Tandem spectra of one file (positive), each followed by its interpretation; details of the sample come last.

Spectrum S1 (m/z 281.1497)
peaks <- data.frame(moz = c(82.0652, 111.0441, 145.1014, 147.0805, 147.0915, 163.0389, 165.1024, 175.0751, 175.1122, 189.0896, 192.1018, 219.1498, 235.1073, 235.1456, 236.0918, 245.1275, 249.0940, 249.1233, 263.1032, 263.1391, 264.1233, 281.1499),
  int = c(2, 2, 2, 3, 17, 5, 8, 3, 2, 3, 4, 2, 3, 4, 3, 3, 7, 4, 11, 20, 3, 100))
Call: The ion is C14H21N2O4+. Confidence 0.94. It comes off at 178 s.
Assigned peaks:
- 281.1499: C14H21N2O4+ precursor
- 264.1233: C14H18NO4+ (loss of NH3)
- 263.1391: C14H19N2O3+ (loss of H2O)
- 249.1233: C13H17N2O3+ (loss of CH4O)
- 236.0918: C12H14NO4+ (loss of C2H7N)
- 235.1073: C12H15N2O3+ (loss of C2H6O)
- 219.1498: C13H19N2O+ (loss of CH2O3)
- 192.1018: C11H14NO2+ (loss of C3H7NO2)
- 175.1122: C12H15O+
- 175.0751: C11H11O2+
- 165.1024: C9H13N2O+
- 163.0389: C9H7O3+
- 147.0915: C9H11N2+
- 147.0805: C10H11O+
- 145.1014: C11H13+
- 111.0441: C6H7O2+
- 82.0652: C5H8N+

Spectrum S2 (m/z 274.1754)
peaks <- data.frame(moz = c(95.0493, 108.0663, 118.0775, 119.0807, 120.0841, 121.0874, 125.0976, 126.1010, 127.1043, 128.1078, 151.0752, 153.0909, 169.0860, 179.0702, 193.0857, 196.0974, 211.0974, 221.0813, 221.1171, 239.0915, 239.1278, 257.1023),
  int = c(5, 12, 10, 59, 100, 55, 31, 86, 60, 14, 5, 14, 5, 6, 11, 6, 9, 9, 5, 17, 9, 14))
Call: Not annotated. It comes off at 193 s.

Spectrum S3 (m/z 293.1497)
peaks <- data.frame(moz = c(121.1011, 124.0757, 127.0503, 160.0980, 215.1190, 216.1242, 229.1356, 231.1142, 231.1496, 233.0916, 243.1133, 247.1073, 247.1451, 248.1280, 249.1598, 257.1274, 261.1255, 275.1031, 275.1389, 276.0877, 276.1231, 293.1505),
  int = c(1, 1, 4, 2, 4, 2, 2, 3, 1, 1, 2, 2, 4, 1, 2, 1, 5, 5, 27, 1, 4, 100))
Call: The ion is C15H21N2O4+. Confidence 1.00. It comes off at 183 s.
Assigned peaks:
- 293.1505: C15H21N2O4+ precursor
- 276.1231: C15H18NO4+ (loss of NH3)
- 275.1389: C15H19N2O3+ (loss of H2O)
- 249.1598: C14H21N2O2+ (loss of CO2)
- 248.1280: C14H18NO3+ (loss of CH3NO)
- 247.1451: C14H19N2O2+ (loss of CH2O2)
- 247.1073: C13H15N2O3+ (loss of C2H6O)
- 243.1133: C14H15N2O2+ (loss of CH6O2)
- 233.0916: C12H13N2O3+ (loss of C3H8O)
- 231.1496: C14H19N2O+ (loss of CH2O3)
- 215.1190: C13H15N2O+ (loss of C2H6O3)
- 127.0503: C5H7N2O2+
- 124.0757: C7H10NO+
- 121.1011: C9H13+

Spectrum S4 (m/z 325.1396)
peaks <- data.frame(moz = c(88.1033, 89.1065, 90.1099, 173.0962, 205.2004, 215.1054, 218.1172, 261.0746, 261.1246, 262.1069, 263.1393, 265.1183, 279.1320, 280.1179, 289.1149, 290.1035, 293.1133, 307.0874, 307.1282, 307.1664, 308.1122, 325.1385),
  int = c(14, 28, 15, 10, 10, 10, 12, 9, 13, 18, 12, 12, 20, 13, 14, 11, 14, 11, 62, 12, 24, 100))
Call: The ion is C15H21N2O6+. Confidence 0.98. It comes off at 182 s.
Assigned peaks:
- 325.1385: C15H21N2O6+ precursor
- 308.1122: C15H18NO6+ (loss of NH3)
- 307.1282: C15H19N2O5+ (loss of H2O)
- 293.1133: C14H17N2O5+ (loss of CH4O)
- 280.1179: C14H18NO5+ (loss of CH3NO)
- 265.1183: C13H17N2O4+ (loss of C2H4O2)
- 263.1393: C14H19N2O3+ (loss of CH2O3)
- 262.1069: C14H16NO4+ (loss of CH5NO2)
- 218.1172: C13H16NO2+
- 173.0962: C12H13O+
- 89.1065: C4H13N2+

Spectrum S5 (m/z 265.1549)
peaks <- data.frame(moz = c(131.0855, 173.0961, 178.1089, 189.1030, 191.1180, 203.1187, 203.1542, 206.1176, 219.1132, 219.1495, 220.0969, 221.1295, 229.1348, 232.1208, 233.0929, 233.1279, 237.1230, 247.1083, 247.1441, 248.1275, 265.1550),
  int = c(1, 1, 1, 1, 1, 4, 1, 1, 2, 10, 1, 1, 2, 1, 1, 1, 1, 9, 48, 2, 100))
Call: The ion is C14H21N2O3+. Confidence 1.00. It comes off at 185 s.
Assigned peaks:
- 265.1550: C14H21N2O3+ precursor
- 248.1275: C14H18NO3+ (loss of NH3)
- 247.1441: C14H19N2O2+ (loss of H2O)
- 219.1495: C13H19N2O+ (loss of CH2O2)
- 219.1132: C12H15N2O2+ (loss of C2H6O)
- 203.1187: C12H15N2O+ (loss of C2H6O2)

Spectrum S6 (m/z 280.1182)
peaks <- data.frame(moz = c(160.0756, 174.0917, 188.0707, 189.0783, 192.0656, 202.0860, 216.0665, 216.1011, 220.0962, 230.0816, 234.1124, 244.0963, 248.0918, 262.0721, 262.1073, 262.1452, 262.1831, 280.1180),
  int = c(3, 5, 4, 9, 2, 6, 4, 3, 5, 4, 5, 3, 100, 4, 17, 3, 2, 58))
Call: The ion is C14H18NO5+. Confidence 1.00. It comes off at 180 s.
Assigned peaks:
- 280.1180: C14H18NO5+ precursor
- 262.1073: C14H16NO4+ (loss of H2O)
- 248.0918: C13H14NO4+ (loss of CH4O)
- 234.1124: C13H16NO3+ (loss of CH2O2)
- 230.0816: C13H12NO3+ (loss of CH6O2)
- 220.0962: C12H14NO3+ (loss of C2H4O2)
- 202.0860: C12H12NO2+ (loss of C2H6O3)
- 188.0707: C11H10NO2+ (loss of C3H8O3)
- 174.0917: C11H12NO+

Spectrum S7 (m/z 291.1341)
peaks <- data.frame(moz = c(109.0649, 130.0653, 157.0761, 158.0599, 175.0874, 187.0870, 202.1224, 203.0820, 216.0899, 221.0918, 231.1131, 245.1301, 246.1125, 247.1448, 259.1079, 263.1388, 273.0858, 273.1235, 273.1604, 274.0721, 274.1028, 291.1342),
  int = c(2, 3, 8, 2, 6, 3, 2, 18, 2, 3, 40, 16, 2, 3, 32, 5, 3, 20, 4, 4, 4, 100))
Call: The ion is C15H19N2O4+. Confidence 1.00. It comes off at 193 s.
Assigned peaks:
- 291.1342: C15H19N2O4+ precursor
- 273.1235: C15H17N2O3+ (loss of H2O)
- 263.1388: C14H19N2O3+ (loss of CO)
- 259.1079: C14H15N2O3+ (loss of CH4O)
- 247.1448: C14H19N2O2+ (loss of CO2)
- 246.1125: C14H16NO3+ (loss of CH3NO)
- 231.1131: C13H15N2O2+ (loss of C2H4O2)
- 221.0918: C11H13N2O3+ (loss of C4H6O)
- 203.0820: C11H11N2O2+ (loss of C4H8O2)
- 202.1224: C13H16NO+ (loss of C2H3NO3)
- 187.0870: C11H11N2O+
- 175.0874: C10H11N2O+
- 158.0599: C10H8NO+
- 157.0761: C10H9N2+
- 130.0653: C9H8N+
- 109.0649: C7H9O+

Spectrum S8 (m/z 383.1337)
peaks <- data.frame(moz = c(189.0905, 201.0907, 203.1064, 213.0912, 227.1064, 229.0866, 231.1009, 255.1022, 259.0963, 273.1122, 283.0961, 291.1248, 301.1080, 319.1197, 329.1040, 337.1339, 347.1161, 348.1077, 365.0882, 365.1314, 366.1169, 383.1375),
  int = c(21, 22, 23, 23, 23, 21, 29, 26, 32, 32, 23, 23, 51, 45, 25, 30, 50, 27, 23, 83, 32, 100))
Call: Unassigned. It comes off at 193 s.

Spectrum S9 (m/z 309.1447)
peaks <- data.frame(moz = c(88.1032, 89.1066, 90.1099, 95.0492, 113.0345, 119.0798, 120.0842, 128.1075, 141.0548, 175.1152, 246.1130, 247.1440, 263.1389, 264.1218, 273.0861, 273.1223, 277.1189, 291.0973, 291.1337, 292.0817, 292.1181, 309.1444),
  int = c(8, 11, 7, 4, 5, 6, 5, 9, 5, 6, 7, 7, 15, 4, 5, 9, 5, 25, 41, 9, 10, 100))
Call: The ion is C15H21N2O5+. Confidence 0.99. It comes off at 183 s.
Assigned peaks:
- 309.1444: C15H21N2O5+ precursor
- 292.1181: C15H18NO5+ (loss of NH3)
- 291.1337: C15H19N2O4+ (loss of H2O)
- 277.1189: C14H17N2O4+ (loss of CH4O)
- 263.1389: C14H19N2O3+ (loss of CH2O2)
- 247.1440: C14H19N2O2+ (loss of CH2O3)
- 246.1130: C14H16NO3+ (loss of CH5NO2)
- 141.0548: C7H9O3+
- 128.1075: C7H14NO+
- 113.0345: C4H5N2O2+
- 95.0492: C6H7O+
- 89.1066: C4H13N2+

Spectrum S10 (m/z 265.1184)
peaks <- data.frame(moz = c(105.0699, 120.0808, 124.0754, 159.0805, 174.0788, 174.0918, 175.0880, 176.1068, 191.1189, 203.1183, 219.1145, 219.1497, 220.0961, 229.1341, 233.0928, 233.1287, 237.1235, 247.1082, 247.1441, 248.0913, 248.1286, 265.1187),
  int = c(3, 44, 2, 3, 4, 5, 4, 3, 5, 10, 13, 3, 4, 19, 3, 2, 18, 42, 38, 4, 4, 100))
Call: The ion is C13H17N2O4+. Confidence 0.99. It comes off at 181 s.
Assigned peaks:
- 265.1187: C13H17N2O4+ precursor
- 248.0913: C13H14NO4+ (loss of NH3)
- 247.1082: C13H15N2O3+ (loss of H2O)
- 237.1235: C12H17N2O3+ (loss of CO)
- 233.0928: C12H13N2O3+ (loss of CH4O)
- 220.0961: C12H14NO3+ (loss of CH3NO)
- 203.1183: C12H15N2O+ (loss of CH2O3)
- 191.1189: C11H15N2O+ (loss of C2H2O3)
- 176.1068: C11H14NO+ (loss of C2H3NO3)
- 174.0918: C11H12NO+ (loss of C2H5NO3)
- 159.0805: C11H11O+
- 124.0754: C7H10NO+
- 120.0808: C8H10N+
- 105.0699: C8H9+

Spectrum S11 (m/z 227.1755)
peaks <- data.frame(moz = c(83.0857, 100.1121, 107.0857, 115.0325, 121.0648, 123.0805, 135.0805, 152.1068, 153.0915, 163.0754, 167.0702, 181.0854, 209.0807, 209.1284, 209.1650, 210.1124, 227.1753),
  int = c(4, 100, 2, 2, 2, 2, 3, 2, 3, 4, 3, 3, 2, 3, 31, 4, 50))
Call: The ion is C12H23N2O2+. Confidence 1.00. It comes off at 190 s.
Assigned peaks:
- 227.1753: C12H23N2O2+ precursor
- 209.1650: C12H21N2O+ (loss of H2O)
- 100.1121: C6H14N+
- 83.0857: C6H11+

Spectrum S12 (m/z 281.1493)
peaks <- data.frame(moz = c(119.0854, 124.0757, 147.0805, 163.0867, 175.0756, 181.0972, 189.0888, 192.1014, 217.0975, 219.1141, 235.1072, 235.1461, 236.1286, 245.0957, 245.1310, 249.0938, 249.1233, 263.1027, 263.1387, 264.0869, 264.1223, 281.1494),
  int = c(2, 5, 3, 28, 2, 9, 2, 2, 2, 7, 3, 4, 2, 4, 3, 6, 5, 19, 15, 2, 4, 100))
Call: The ion is C14H21N2O4+. Confidence 0.91. It comes off at 184 s.
Assigned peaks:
- 281.1494: C14H21N2O4+ precursor
- 264.1223: C14H18NO4+ (loss of NH3)
- 263.1387: C14H19N2O3+ (loss of H2O)
- 249.1233: C13H17N2O3+ (loss of CH4O)
- 236.1286: C13H18NO3+ (loss of CH3NO)
- 235.1072: C12H15N2O3+ (loss of C2H6O)
- 217.0975: C12H13N2O2+ (loss of C2H8O2)
- 192.1014: C11H14NO2+ (loss of C3H7NO2)
- 181.0972: C9H13N2O2+
- 175.0756: C11H11O2+
- 163.0867: C9H11N2O+
- 147.0805: C10H11O+
- 124.0757: C7H10NO+
- 119.0854: C9H11+

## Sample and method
Source given for the study: environmental samples
MS platform: Q Exactive
Study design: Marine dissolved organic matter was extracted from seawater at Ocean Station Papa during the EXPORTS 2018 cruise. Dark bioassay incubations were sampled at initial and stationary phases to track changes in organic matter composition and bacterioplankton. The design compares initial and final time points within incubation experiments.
Sample metadata: time: initial; setting: dark incubation experiment; material: seawater dissolved organic matter extract; extract: PPL solid-phase extraction, methanol eluate
Data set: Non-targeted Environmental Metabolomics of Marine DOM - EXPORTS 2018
